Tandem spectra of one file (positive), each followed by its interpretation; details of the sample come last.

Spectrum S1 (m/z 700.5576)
117.0877 [2%]
133.0859 [3%] C6H13O3+
135.0726 [1%]
161.1154 [1%] C8H17O3+
163.0750 [1%] C10H11O2+
177.1111 [3%] C8H17O4+
221.1369 [1%] C10H21O5+
225.2563 [1%] C16H33+
265.1630 [1%] C12H25O6+
309.1873 [3%] C14H29O7+
313.3073 [5%] C20H41O2+
327.2009 [1%] C14H31O8+
353.2179 [1%]
357.3322 [3%] C22H45O3+
397.2414 [1%]
401.3604 [1%]
419.3642 [1%]
441.2743 [1%]
445.2332 [1%]
459.2798 [3%] C20H43O11+
469.3425 [1%]
483.3682 [1%]
513.3801 [2%]
639.4998 [1%] C34H71O10+ loss of C2H7NO
647.4663 [1%]
683.5274 [20%] C36H75O11+ loss of NH3
684.5339 [13%]
685.5317 [3%]
700.5555 [100%] C36H78NO11+ (precursor)
Call: Likely formula C36H74O11 ([M+NH4]+, ion C36H78NO11+). Confidence 0.92. Retention 475 s.
Structure candidates for C36H74O11 [M+NH4]+, most likely first: CCCCCCCCCCCCCCCCOCCOCCOCCOCCOCCOCCOCCOCCOCCOCCO: 48%; something else: 52%

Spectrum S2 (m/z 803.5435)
109.0999 [5%]
137.0229 [7%] C7H5O3+
141.1164 [6%]
150.0267 [6%]
171.1172 [5%] C13H15+
189.0147 [5%] C8H6NaO4+
195.1409 [5%]
205.1789 [6%] C11H25O3+
209.0358 [6%]
213.1723 [6%]
219.0645 [5%] C12H11O4+
250.1482 [6%]
261.1014 [6%]
261.2171 [6%]
283.2653 [11%]
301.1291 [7%] C14H21O7+
345.2128 [7%]
365.1367 [5%]
384.2038 [6%]
388.4005 [7%]
413.2639 [100%]
414.2688 [19%]
415.2608 [13%]
416.2822 [8%]
431.2711 [8%]
489.3474 [7%] C28H50NaO5+
491.3549 [6%]
628.5012 [6%]
690.5243 [6%]
728.8887 [6%]
743.5183 [6%] C46H72NaO6+ loss of C2H4O2
788.4636 [6%]
800.5406 [9%]
800.5812 [7%]
801.5722 [8%]
803.5398 [11%] C48H76NaO8+ (precursor)
Call: Composition C48H76NaO8+; not identified further. Confidence 0.91. Retention 508 s.

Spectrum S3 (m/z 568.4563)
105.0702 [7%] C8H9+
111.0789 [10%] C7H11O+
125.0592 [7%] C7H9O2+
125.0953 [13%] C8H13O+
133.1018 [5%] C10H13+
140.1134 [4%]
149.0943 [6%] C10H13O+
149.1279 [6%]
151.0740 [6%] C9H11O2+
151.1112 [5%] C10H15O+
153.0876 [6%]
169.0842 [11%] C9H13O3+
183.1001 [9%] C10H15O3+
195.1005 [25%] C11H15O3+
195.1319 [7%]
196.1049 [6%]
211.1305 [6%] C12H19O3+
213.1114 [5%] C11H17O4+
223.1342 [8%]
225.1142 [5%]
241.1538 [5%]
259.1669 [8%] C17H23O2+
260.1767 [6%]
277.1797 [48%] C17H25O3+
278.1823 [10%]
279.1931 [10%] C17H27O3+
295.1883 [100%] C17H27O4+
296.1928 [24%]
299.2924 [4%] C19H39O2+
320.7462 [4%]
409.3527 [5%]
535.4262 [6%]
550.4125 [5%]
566.4038 [4%]
Call: Likely formula C33H58O6 ([M+NH4]+, ion C33H62NO6+). Confidence 0.90. Retention 530 s.

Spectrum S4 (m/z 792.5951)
109.1040 [8%]
119.0848 [7%] C9H11+
121.1002 [7%] C9H13+
141.1120 [6%]
147.1114 [7%]
161.0942 [6%]
176.0202 [6%]
227.1938 [6%]
231.1954 [8%] C13H27O3+
245.1889 [7%]
268.2363 [6%]
291.2659 [7%]
294.9283 [6%]
307.2539 [6%]
309.2762 [100%]
310.2813 [16%]
311.2688 [11%]
311.2926 [6%] C20H39O2+
365.1283 [11%]
385.2134 [7%]
386.7798 [6%]
412.8912 [7%]
413.3681 [6%]
414.7314 [7%]
533.4335 [7%] C30H61O7+
534.3568 [6%]
570.9909 [6%]
591.4583 [6%]
679.4612 [7%]
724.4719 [6%]
773.6552 [6%]
780.4277 [7%]
789.0995 [6%]
789.6541 [9%]
790.6708 [64%]
792.5999 [54%] C44H83NNaO9+ (precursor)
Call: [M+Na]+ of HexCer 38:2;O3, C44H83NO9. This ion alone may not settle the call. Confidence 0.92. Retention 591 s.

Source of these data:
Organism: Homo sapiens
Acquired on: maXis
Preparation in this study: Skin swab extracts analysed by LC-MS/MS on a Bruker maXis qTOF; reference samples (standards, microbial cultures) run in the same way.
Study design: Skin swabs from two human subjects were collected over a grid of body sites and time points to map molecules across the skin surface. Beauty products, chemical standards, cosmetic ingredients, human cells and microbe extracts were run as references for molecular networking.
Sample metadata: material: skin swab
Study: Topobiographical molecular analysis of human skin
